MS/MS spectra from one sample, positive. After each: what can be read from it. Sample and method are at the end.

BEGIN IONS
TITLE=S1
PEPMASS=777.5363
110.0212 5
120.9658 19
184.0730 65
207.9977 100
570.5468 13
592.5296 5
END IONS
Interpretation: Unassigned. Retention 15.7 min. Energy setting: 27.5.

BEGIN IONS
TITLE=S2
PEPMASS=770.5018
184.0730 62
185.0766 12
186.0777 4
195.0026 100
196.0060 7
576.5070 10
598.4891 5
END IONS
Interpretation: No confident match or formula. Retention 15.7 min. Energy setting: 27.5.

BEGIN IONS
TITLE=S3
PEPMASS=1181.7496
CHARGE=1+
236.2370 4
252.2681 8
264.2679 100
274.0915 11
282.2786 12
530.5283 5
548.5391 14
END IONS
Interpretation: Ion formula C59H109N2O21+; adduct and structure open. Likely class: Sphingolipids. Retention 15.7 min. Energy setting: 27.5.
Fragment ions: 236.2370: C16H30N+; 252.2681: C17H34N+; 264.2679: C18H34N+; 274.0915: C11H16NO7+; 282.2786: C18H36NO+

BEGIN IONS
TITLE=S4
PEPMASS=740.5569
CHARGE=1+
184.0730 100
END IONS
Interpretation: Ion formula C42H79NO7P+; adduct and structure open. Likely class: Glycerophospholipids. Retention 15.7 min. Energy setting: 27.5.

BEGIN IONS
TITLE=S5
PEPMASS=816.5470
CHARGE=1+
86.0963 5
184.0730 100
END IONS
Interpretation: Ion formula C45H80NNaO8P+; adduct and structure open. Likely class: Glycerophospholipids. This ion alone may not settle the call. Retention 15.6 min. Energy setting: 27.5.
Fragment ions: 86.0963: C5H12N+

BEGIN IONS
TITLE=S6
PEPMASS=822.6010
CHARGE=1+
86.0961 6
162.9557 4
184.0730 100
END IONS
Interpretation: Ion formula C47H85NO8P+; adduct and structure open. Likely class: Glycerophospholipids. Retention 15.7 min. Energy setting: 27.5.
Fragment ions: 86.0961: C5H12N+

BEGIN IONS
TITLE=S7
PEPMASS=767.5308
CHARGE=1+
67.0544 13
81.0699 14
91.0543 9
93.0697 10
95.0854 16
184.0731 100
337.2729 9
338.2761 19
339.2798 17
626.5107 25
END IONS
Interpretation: Ion formula C42H76N2O8P+; adduct and structure open. This ion alone may not settle the call. Retention 15.7 min. Energy setting: 27.5.
Fragment ions: 67.0544: C5H7+; 81.0699: C6H9+; 91.0543: C7H7+; 93.0697: C7H9+; 95.0854: C7H11+; 337.2729: C21H37O3+

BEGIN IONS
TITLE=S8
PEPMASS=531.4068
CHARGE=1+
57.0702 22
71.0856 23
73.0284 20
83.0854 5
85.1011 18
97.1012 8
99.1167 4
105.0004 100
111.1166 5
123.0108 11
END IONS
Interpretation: C30H58O5S, [M+H]+: CCCCCCCCCCCCOC(=O)CCSCCC(=O)OCCCCCCC(O)CCCCC or an isomer (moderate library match). The spectrum does not place double bonds or branches. Compound class: Organic acids and derivatives > Carboxylic acids and derivatives. Retention 15.6 min. Energy setting: 27.5.
Fragment ions: 71.0856: C5H11+; 73.0284: C3H5O2+; 83.0854: C6H11+; 85.1011: C6H13+; 97.1012: C7H13+; 99.1167: C7H15+; 105.0004: C3H5O2S+; 111.1166: C8H15+; 123.0108: C3H7O3S+

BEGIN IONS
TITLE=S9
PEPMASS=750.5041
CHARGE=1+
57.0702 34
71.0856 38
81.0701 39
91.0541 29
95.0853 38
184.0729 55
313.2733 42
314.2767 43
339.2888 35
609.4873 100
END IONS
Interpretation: Ion formula C42H73NO8P+; adduct and structure open. Likely class: Glycerophospholipids. Retention 15.6 min. Energy setting: 27.5.
Fragment ions: 57.0702: C4H9+; 71.0856: C5H11+; 81.0701: C6H9+; 91.0541: C7H7+; 95.0853: C7H11+; 313.2733: C19H37O3+; 339.2888: C21H39O3+; 609.4873: C40H65O4+ loss of C2H8NO4P

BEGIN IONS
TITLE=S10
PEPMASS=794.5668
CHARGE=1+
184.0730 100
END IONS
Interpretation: Likely formula C45H80NO8P ([M+H]+, ion C45H81NO8P+). Likely class: Glycerophospholipids. Retention 15.7 min. Energy setting: 27.5.

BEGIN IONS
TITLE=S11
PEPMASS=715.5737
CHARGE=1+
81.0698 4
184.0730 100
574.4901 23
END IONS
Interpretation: sphingomyelin; SM 35:2;O2; C40H79N2O6P; [M+H]+. Retention 15.7 min. Energy setting: 27.5.
Fragment ions: 81.0698: C6H9+

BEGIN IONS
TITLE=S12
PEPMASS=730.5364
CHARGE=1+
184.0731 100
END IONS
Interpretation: Ion formula C40H77NO8P+; adduct and structure open. Likely class: Glycerophospholipids. Retention 15.7 min. Energy setting: 27.5.

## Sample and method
Mass spectrometer: Thermo Q Exactive Orbitrap
Study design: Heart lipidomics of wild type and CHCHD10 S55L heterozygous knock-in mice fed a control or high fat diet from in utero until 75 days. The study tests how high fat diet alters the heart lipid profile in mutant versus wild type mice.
Method: positive mode
Run type: pooled QC
Sample metadata: chromatography: Reversed phase; Imtakt Cadenza CD-C18 (150 x 2.1mm, 3um); treatment: High Fat Diet; material: Heart
Data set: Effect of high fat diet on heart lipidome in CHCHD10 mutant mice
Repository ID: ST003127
